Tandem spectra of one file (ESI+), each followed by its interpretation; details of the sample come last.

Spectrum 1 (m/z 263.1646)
71.0494 : 16 "C4H7O+", 79.0546 : 16 "C6H7+", 81.0701 : 18 "C6H9+", 91.0543 : 13 "C7H7+", 93.0700 : 14 "C7H9+", 95.0492 : 10 "C6H7O+", 95.0857 : 10 "C7H11+", 105.0699 : 15 "C8H9+", 117.0696 : 10 "C9H9+", 119.0855 : 22 "C9H11+", 121.0649 : 9 "C8H9O+", 129.0701 : 15 "C10H9+", 131.0854 : 21 "C10H11+", 133.1009 : 15 "C10H13+", 135.0802 : 13 "C9H11O+", 143.0860 : 22 "C11H11+", 147.0807 : 18 "C10H11O+", 147.1169 : 9 "C11H15+", 149.0961 : 21 "C10H13O+", 157.1015 : 16 "C12H13+", 161.0963 : 36 "C11H13O+", 175.1117 : 13 "C12H15O+", 185.1322 : 12 "C14H17+", 199.1478 : 23 "C15H19+", 217.1590 : 28 "C15H21O+", 227.1431 : 20 "C16H19O+", 245.1539 : 46 "C16H21O2+", 263.1638 : 100 "C16H23O3+ precursor"
Annotation?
Composition C16H23O3+; not identified further. Retention time: 3.4 min.

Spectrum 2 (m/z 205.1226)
67.0546 : 14 "C5H7+", 79.0545 : 10 "C6H7+", 81.0336 : 6 "C5H5O+", 81.0700 : 9 "C6H9+", 91.0543 : 14 "C7H7+", 93.0699 : 9 "C7H9+", 95.0492 : 10 "C6H7O+", 105.0698 : 16 "C8H9+", 109.0649 : 8 "C7H9O+", 113.9638 : 9, 117.0701 : 23 "C9H9+", 119.0858 : 6 "C9H11+", 121.0651 : 20 "C8H9O+", 123.0803 : 6 "C8H11O+", 131.0855 : 24 "C10H11+", 131.9742 : 10, 133.0649 : 8 "C9H9O+", 133.1010 : 5 "C10H13+", 141.0700 : 9 "C11H9+", 143.0855 : 13 "C11H11+", 145.1012 : 93 "C11H13+", 159.0810 : 7 "C11H11O+", 159.1171 : 39 "C12H15+", 161.0960 : 5 "C11H13O+", 169.1013 : 19 "C13H13+", 177.1277 : 8 "C12H17O+", 187.1118 : 47 "C13H15O+", 205.1222 : 100 "C13H17O2+ precursor"
Which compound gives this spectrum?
Composition C13H17O2+; not identified further. Retention time: 3.5 min.

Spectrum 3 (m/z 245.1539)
55.0548 : 5 "C4H7+", 81.0701 : 10 "C6H9+", 91.0544 : 8 "C7H7+", 93.0700 : 9 "C7H9+", 107.0856 : 5 "C8H11+", 117.0699 : 16 "C9H9+", 119.0852 : 6 "C9H11+", 121.0650 : 13 "C8H9O+", 129.0699 : 12 "C10H9+", 131.0856 : 17 "C10H11+", 133.1011 : 11 "C10H13+", 143.0854 : 17 "C11H11+", 145.1010 : 10 "C11H13+", 147.0810 : 9 "C10H11O+", 147.1173 : 5 "C11H15+", 155.0854 : 5 "C12H11+", 157.1018 : 20 "C12H13+", 159.0803 : 5 "C11H11O+", 161.0963 : 25 "C11H13O+", 171.1171 : 9 "C13H15+", 183.1167 : 14 "C14H15+", 185.0962 : 17 "C13H13O+", 185.1325 : 23 "C14H17+", 199.1483 : 25 "C15H19+", 209.1322 : 10 "C16H17+", 217.1583 : 11 "C15H21O+", 227.1425 : 32 "C16H19O+", 245.1538 : 100 "C16H21O2+ precursor"
Best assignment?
Composition C16H21O2+; not identified further. Retention time: 3.5 min.

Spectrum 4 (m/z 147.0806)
79.0544 : 3 "C6H7+", 91.0543 : 59 "C7H7+", 105.0700 : 16 "C8H9+", 117.0699 : 4 "C9H9+", 119.0857 : 18 "C9H11+", 122.0191 : 3, 123.9648 : 7, 124.0150 : 49, 129.0699 : 25 "C10H9+", 142.0255 : 9, 147.0805 : 100 "C10H11O+ precursor"
Which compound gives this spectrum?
Composition C10H11O+; not identified further. Retention time: 3.5 min.

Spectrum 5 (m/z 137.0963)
55.0183 : 3 "C3H3O+", 55.0548 : 1 "C4H7+", 56.9657 : 1, 67.0546 : 10 "C5H7+", 69.0336 : 1 "C4H5O+", 69.0703 : 2 "C5H9+", 74.8980 : 1, 79.0546 : 4 "C6H7+", 81.0338 : 2 "C5H5O+", 81.0701 : 8 "C6H9+", 91.0544 : 19 "C7H7+", 93.0700 : 9 "C7H9+", 95.0492 : 5 "C6H7O+", 95.0856 : 7 "C7H11+", 109.0648 : 5 "C7H9O+", 109.1013 : 5 "C8H13+", 109.9115 : 1, 111.9684 : 1, 117.0702 : 1, 119.0857 : 20 "C9H11+", 137.0962 : 100 "C9H13O+ precursor"
What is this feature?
Composition C9H13O+; not identified further. Retention time: 3.5 min.
Possible structures for C9H12O [M+H]+ (probability): 6% 1-(cyclopenten-1-yl)but-3-en-2-one, C=CC(=O)CC1=CCCC1 | 5% nonatrienal, CCC=CC=CC=CC=O | 89% none of these

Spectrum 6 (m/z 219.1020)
91.0545 : 6 "C7H7+", 129.0702 : 15 "C10H9+", 131.0856 : 29 "C10H11+", 137.0602 : 4 "C8H9O2+", 141.0701 : 17 "C11H9+", 146.0732 : 4, 155.0861 : 4 "C12H11+", 157.0646 : 17 "C11H9O+", 158.0726 : 9, 159.0805 : 30 "C11H11O+", 159.1168 : 6, 161.0960 : 4 "C11H13O+", 169.0647 : 8 "C12H9O+", 170.0729 : 8, 173.1327 : 7, 174.0677 : 40 "C11H10O2+•", 175.0756 : 12 "C11H11O2+", 175.1114 : 4 "C12H15O+", 186.0679 : 11 "C12H10O2+•", 189.0910 : 100 "C12H13O2+", 191.1068 : 7 "C12H15O2+", 201.0912 : 33 "C13H13O2+", 201.1270 : 5, 219.1020 : 92 "C13H15O3+ precursor"
What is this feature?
Composition C13H15O3+; not identified further. Retention time: 3.5 min.

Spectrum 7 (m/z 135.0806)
55.0183 : 11 "C3H3O+", 67.0544 : 4 "C5H7+", 69.0339 : 3 "C4H5O+", 79.0545 : 26 "C6H7+", 91.0543 : 9 "C7H7+", 93.0700 : 16 "C7H9+", 105.0701 : 3 "C8H9+", 107.0492 : 54 "C7H7O+", 107.0855 : 18 "C8H11+", 117.0698 : 6 "C9H9+", 135.0805 : 100 "C9H11O+ precursor"
Which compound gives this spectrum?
Composition C9H11O+; not identified further. Retention time: 3.5 min.

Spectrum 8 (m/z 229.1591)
71.0493 : 4 "C4H7O+", 117.0698 : 8 "C9H9+", 129.0700 : 7 "C10H9+", 131.0857 : 9 "C10H11+", 143.0855 : 5 "C11H11+", 145.0642 : 6 "C10H9O+", 145.1015 : 16 "C11H13+", 147.0815 : 5, 155.0850 : 9 "C12H11+", 157.1008 : 7 "C12H13+", 159.0807 : 9 "C11H11O+", 159.1173 : 8 "C12H15+", 169.1009 : 24 "C13H13+", 173.0963 : 11 "C12H13O+", 183.1167 : 7 "C14H15+", 185.1328 : 13 "C14H17+", 187.1119 : 14 "C13H15O+", 211.1481 : 21 "C16H19+", 229.1589 : 100 "C16H21O+ precursor"
What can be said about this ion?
Composition C16H21O+; not identified further. Retention time: 3.6 min.

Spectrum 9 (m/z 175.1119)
55.0183 : 3 "C3H3O+", 67.0545 : 4 "C5H7+", 69.9803 : 2, 79.0545 : 4 "C6H7+", 81.0700 : 4 "C6H9+", 91.0542 : 28 "C7H7+", 93.0698 : 2 "C7H9+", 95.0495 : 2 "C6H7O+", 105.0699 : 16 "C8H9+", 107.0493 : 3 "C7H7O+", 117.0699 : 2 "C9H9+", 119.0856 : 28 "C9H11+", 129.0700 : 18 "C10H9+", 131.0856 : 17 "C10H11+", 133.0646 : 6 "C9H9O+", 133.1015 : 15 "C10H13+", 136.8257 : 2, 138.8297 : 2, 142.0774 : 3, 147.0804 : 7 "C10H11O+", 147.1167 : 13 "C11H15+", 157.1013 : 22 "C12H13+", 175.1118 : 100 "C12H15O+ precursor"
Which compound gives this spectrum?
Composition C12H15O+; not identified further. Retention time: 3.7 min.

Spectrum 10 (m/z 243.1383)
91.0540 : 7 "C7H7+", 121.1011 : 6 "C9H13+", 128.8904 : 6, 129.0705 : 7 "C10H9+", 141.0702 : 7 "C11H9+", 155.0855 : 11 "C12H11+", 173.0962 : 13 "C12H13O+", 183.1171 : 12 "C14H15+", 197.1322 : 6 "C15H17+", 199.1130 : 7, 201.0911 : 16 "C13H13O2+", 214.7863 : 6, 215.1428 : 14 "C15H19O+", 243.1385 : 100 "C16H19O2+ precursor"
What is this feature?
Composition C16H19O2+; not identified further. Retention time: 3.7 min.

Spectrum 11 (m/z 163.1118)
67.0545 : 5 "C5H7+", 79.0545 : 14 "C6H7+", 81.0701 : 6 "C6H9+", 91.0544 : 10 "C7H7+", 93.0699 : 19 "C7H9+", 95.0491 : 6 "C6H7O+", 105.0336 : 100 "C7H5O+", 107.0491 : 6 "C7H7O+", 107.0856 : 16 "C8H11+", 116.9660 : 5, 117.0697 : 8 "C9H9+", 119.0856 : 15 "C9H11+", 121.0650 : 7 "C8H9O+", 121.1013 : 8 "C9H13+", 135.0803 : 5 "C9H11O+", 135.1168 : 24 "C10H15+", 139.9822 : 11, 140.0301 : 4, 145.1010 : 17 "C11H13+", 163.1118 : 87 "C11H15O+ precursor"
Best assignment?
Composition C11H15O+; not identified further. Retention time: 3.7 min.

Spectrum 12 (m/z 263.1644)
71.0494 : 13 "C4H7O+", 79.0543 : 11 "C6H7+", 81.0702 : 19 "C6H9+", 91.0544 : 17 "C7H7+", 93.0699 : 20 "C7H9+", 95.0854 : 13 "C7H11+", 105.0699 : 11 "C8H9+", 107.0494 : 15 "C7H7O+", 119.0857 : 20 "C9H11+", 121.0647 : 11 "C8H9O+", 123.0805 : 11 "C8H11O+", 129.0700 : 12 "C10H9+", 131.0855 : 15 "C10H11+", 133.1010 : 16 "C10H13+", 135.0807 : 16 "C9H11O+", 143.0857 : 14 "C11H11+", 147.0802 : 14 "C10H11O+", 149.0962 : 18 "C10H13O+", 157.1018 : 23 "C12H13+", 161.0965 : 25 "C11H13O+", 165.0909 : 12 "C10H13O2+", 175.1118 : 14 "C12H15O+", 177.0914 : 11 "C11H13O2+", 199.1481 : 20 "C15H19+", 203.1432 : 12 "C14H19O+", 217.1587 : 21 "C15H21O+", 245.1541 : 40 "C16H21O2+", 263.1640 : 100 "C16H23O3+ precursor"
What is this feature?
Composition C16H23O3+; not identified further. Retention time: 3.8 min.

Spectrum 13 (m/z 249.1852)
55.0547 : 12 "C4H7+", 67.0545 : 13 "C5H7+", 69.0703 : 11 "C5H9+", 71.0495 : 13 "C4H7O+", 79.0544 : 27 "C6H7+", 81.0700 : 32 "C6H9+", 83.0492 : 9 "C5H7O+", 83.0857 : 13 "C6H11+", 91.0544 : 11 "C7H7+", 93.0700 : 35 "C7H9+", 95.0856 : 27 "C7H11+", 105.0700 : 16 "C8H9+", 107.0854 : 38 "C8H11+", 119.0855 : 17 "C9H11+", 121.1010 : 40 "C9H13+", 123.0804 : 15 "C8H11O+", 133.1014 : 16 "C10H13+", 135.1167 : 20 "C10H15+", 137.0965 : 9 "C9H13O+", 143.0855 : 9, 145.1009 : 9 "C11H13+", 147.1169 : 15 "C11H15+", 149.0961 : 8 "C10H13O+", 171.1168 : 9 "C13H15+", 189.1638 : 13 "C14H21+", 213.1634 : 10 "C16H21+", 231.1744 : 17 "C16H23O+", 249.1848 : 100 "C16H25O2+ precursor"
What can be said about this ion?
Composition C16H25O2+; not identified further. Retention time: 3.8 min.

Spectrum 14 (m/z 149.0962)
79.0545 : 5 "C6H7+", 93.0700 : 9 "C7H9+", 95.0492 : 4 "C6H7O+", 105.0336 : 100 "C7H5O+", 131.0857 : 6 "C10H11+", 149.0962 : 29 "C10H13O+ precursor"
What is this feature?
Composition C10H13O+; not identified further. Retention time: 3.8 min.

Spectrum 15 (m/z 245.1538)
71.0496 : 7 "C4H7O+", 81.0702 : 9 "C6H9+", 91.0541 : 7 "C7H7+", 105.0700 : 12 "C8H9+", 117.0698 : 11 "C9H9+", 129.0701 : 9 "C10H9+", 131.0855 : 17 "C10H11+", 133.0648 : 6 "C9H9O+", 143.0858 : 16 "C11H11+", 145.1011 : 8 "C11H13+", 157.0642 : 6 "C11H9O+", 157.1009 : 19 "C12H13+", 159.0808 : 9 "C11H11O+", 161.0600 : 13 "C10H9O2+", 161.0963 : 15 "C11H13O+", 167.0867 : 8, 171.1167 : 8 "C13H15+", 175.1119 : 7 "C12H15O+", 183.1165 : 10 "C14H15+", 185.0961 : 14 "C13H13O+", 185.1326 : 21 "C14H17+", 199.1119 : 10 "C14H15O+", 199.1483 : 22 "C15H19+", 203.1424 : 6 "C14H19O+", 209.1329 : 10 "C16H17+", 217.1584 : 13 "C15H21O+", 227.1435 : 24 "C16H19O+", 245.1536 : 100 "C16H21O2+ precursor"
What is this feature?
Composition C16H21O2+; not identified further. Retention time: 3.9 min.

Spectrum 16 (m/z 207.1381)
67.0545 : 11 "C5H7+", 69.0702 : 10 "C5H9+", 71.0494 : 12 "C4H7O+", 79.0543 : 19 "C6H7+", 81.0701 : 15 "C6H9+", 91.0543 : 27 "C7H7+", 93.0700 : 18 "C7H9+", 95.0489 : 9 "C6H7O+", 95.0854 : 8 "C7H11+", 97.0650 : 14 "C6H9O+", 105.0700 : 43 "C8H9+", 107.0854 : 27 "C8H11+", 109.0649 : 7 "C7H9O+", 119.0855 : 49 "C9H11+", 121.0651 : 10 "C8H9O+", 123.0806 : 10 "C8H11O+", 129.0703 : 7 "C10H9+", 133.1015 : 28 "C10H13+", 143.0854 : 10 "C11H11+", 145.1012 : 22 "C11H13+", 147.0804 : 32 "C10H11O+", 147.1168 : 100 "C11H15+", 161.0960 : 11 "C11H13O+", 161.1326 : 50 "C12H17+", 163.1116 : 12 "C11H15O+", 171.1169 : 16 "C13H15+", 189.1272 : 37 "C13H17O+", 207.1381 : 63 "C13H19O2+ precursor"
Which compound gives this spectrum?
Composition C13H19O2+; not identified further. Retention time: 3.9 min.

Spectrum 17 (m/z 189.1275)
67.0544 : 3 "C5H7+", 91.0543 : 8 "C7H7+", 93.0701 : 2 "C7H9+", 105.0699 : 8 "C8H9+", 117.0697 : 7 "C9H9+", 118.8478 : 2, 119.0858 : 21 "C9H11+", 129.0700 : 11 "C10H9+", 133.0648 : 5 "C9H9O+", 133.1011 : 24 "C10H13+", 142.0863 : 3, 143.0858 : 12 "C11H11+", 145.0643 : 3 "C10H9O+", 145.1012 : 30 "C11H13+", 147.0804 : 23 "C10H11O+", 147.1171 : 8 "C11H15+", 161.0963 : 6 "C11H13O+", 161.1328 : 5 "C12H17+", 171.1170 : 9 "C13H15+", 189.1274 : 100 "C13H17O+ precursor"
Best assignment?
Composition C13H17O+; not identified further. Retention time: 3.9 min.

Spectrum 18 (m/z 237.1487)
65.0059 : 3, 67.0547 : 4 "C5H7+", 81.0701 : 8 "C6H9+", 93.0698 : 7 "C7H9+", 95.0490 : 3 "C6H7O+", 95.0857 : 4 "C7H11+", 99.0442 : 4 "C5H7O2+", 109.0648 : 5 "C7H9O+", 117.0692 : 4 "C9H9+", 119.0858 : 6 "C9H11+", 121.0647 : 8 "C8H9O+", 131.0858 : 6 "C10H11+", 133.0641 : 3 "C9H9O+", 135.0804 : 8 "C9H11O+", 135.1165 : 4 "C10H15+", 137.0594 : 7 "C8H9O2+", 139.0749 : 6 "C8H11O2+", 149.0968 : 3 "C10H13O+", 153.0914 : 3 "C9H13O2+", 159.1166 : 31 "C12H15+", 163.0755 : 11 "C10H11O2+", 173.0958 : 4 "C12H13O+", 173.1330 : 4 "C13H17+", 177.1274 : 14 "C12H17O+", 181.0855 : 18 "C10H13O3+", 191.1432 : 4 "C13H19O+", 219.1382 : 13 "C14H19O2+", 237.1484 : 100 "C14H21O3+ precursor"
What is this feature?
Composition C14H21O3+; not identified further. Retention time: 3.9 min.

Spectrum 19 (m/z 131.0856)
57.0706 : 2, 67.0546 : 15 "C5H7+", 71.9296 : 6, 72.9375 : 2, 85.0651 : 8, 87.0040 : 6, 88.0043 : 6, 89.9399 : 3, 91.0543 : 28 "C7H7+", 97.0089 : 2, 103.0543 : 5 "C8H7+", 104.8859 : 2, 107.9504 : 7, 113.9636 : 3, 116.0617 : 9 "C9H8+•", 125.9610 : 10, 129.0700 : 8, 131.0856 : 100 "C10H11+ precursor"
Annotation?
Composition C10H11+; not identified further. May be an in-source fragment. Retention time: 4.0 min.

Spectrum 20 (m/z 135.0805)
51.0335 : 2, 53.8991 : 3, 55.0184 : 8 "C3H3O+", 69.0338 : 3 "C4H5O+", 79.0545 : 31 "C6H7+", 91.0542 : 12 "C7H7+", 93.0700 : 28 "C7H9+", 95.0492 : 5 "C6H7O+", 107.0491 : 19 "C7H7O+", 107.0856 : 29 "C8H11+", 115.0544 : 5, 117.0699 : 10 "C9H9+", 135.0805 : 100 "C9H11O+ precursor"
Identity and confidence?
Composition C9H11O+; not identified further. Retention time: 4.0 min.

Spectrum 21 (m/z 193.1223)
91.0543 : 16 "C7H7+", 93.0699 : 9 "C7H9+", 105.0700 : 26 "C8H9+", 119.0856 : 24 "C9H11+", 129.0700 : 8 "C10H9+", 131.0856 : 12 "C10H11+", 133.0648 : 5 "C9H9O+", 133.1012 : 100 "C10H13+", 147.0810 : 7 "C10H11O+", 147.1169 : 25 "C11H15+", 157.1012 : 9 "C12H13+", 175.1118 : 29 "C12H15O+", 193.1223 : 32 "C12H17O2+ precursor"
Identity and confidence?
Composition C12H17O2+; not identified further. Retention time: 4.0 min.

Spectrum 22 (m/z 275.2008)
67.0546 : 7 "C5H7+", 69.0701 : 5 "C5H9+", 81.0702 : 16 "C6H9+", 91.0545 : 9 "C7H7+", 93.0697 : 10 "C7H9+", 95.0855 : 12 "C7H11+", 105.0701 : 25 "C8H9+", 107.0856 : 11 "C8H11+", 109.1020 : 7 "C8H13+", 111.9469 : 5, 119.0856 : 27 "C9H11+", 133.1011 : 24 "C10H13+", 143.0853 : 5 "C11H11+", 145.1009 : 12 "C11H13+", 147.1166 : 20 "C11H15+", 149.0966 : 7 "C10H13O+", 157.1014 : 7 "C12H13+", 159.1170 : 10 "C12H15+", 161.1331 : 5 "C12H17+", 173.1323 : 7 "C13H17+", 187.1102 : 7, 257.1554 : 6, 257.1909 : 8 "C18H25O+", 275.2005 : 100 "C18H27O2+ precursor"
Best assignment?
Composition C18H27O2+; not identified further. Likely class: Fatty Acyls. Retention time: 4.0 min.

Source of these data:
Source given for the study: environmental samples
Acquired on: Q Exactive
Study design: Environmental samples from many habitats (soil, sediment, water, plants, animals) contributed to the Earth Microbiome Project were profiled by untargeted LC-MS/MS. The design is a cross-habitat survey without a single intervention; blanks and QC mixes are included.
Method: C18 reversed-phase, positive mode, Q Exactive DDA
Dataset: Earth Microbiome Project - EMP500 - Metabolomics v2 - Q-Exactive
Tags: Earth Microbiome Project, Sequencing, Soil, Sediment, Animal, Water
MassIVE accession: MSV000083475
